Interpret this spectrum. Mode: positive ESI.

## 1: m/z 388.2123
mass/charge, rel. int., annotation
371.1853, 100.00, C22H27O5+
342.1461, 4.14, 
339.1591, 4.17, C21H23O4+
330.1465, 33.69, C19H22O5+•
297.1119, 4.95, 
233.1173, 40.82, C14H17O3+
218.0940, 12.00, C13H14O3+•
217.1227, 9.66, C14H17O2+
201.0910, 17.43, C13H13O2+
191.1068, 4.27, C12H15O2+
181.0857, 9.00, C10H13O3+
179.1063, 4.09, C11H15O2+
177.0908, 6.45, C11H13O2+
167.0700, 8.39, C9H11O3+
165.0911, 28.39, C10H13O2+
151.0756, 26.76, C9H11O2+
133.0859, 4.83, 
89.0603, 5.09, 
-> Best ion formula, uncertain: C22H30NO5+. Confidence 0.89. Observed at 28.5 min.

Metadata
Organism: Piper nigrum
Instrument: Q Exactive
Run details: material: leaf
Study: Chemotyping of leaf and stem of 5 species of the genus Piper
Keywords: piper
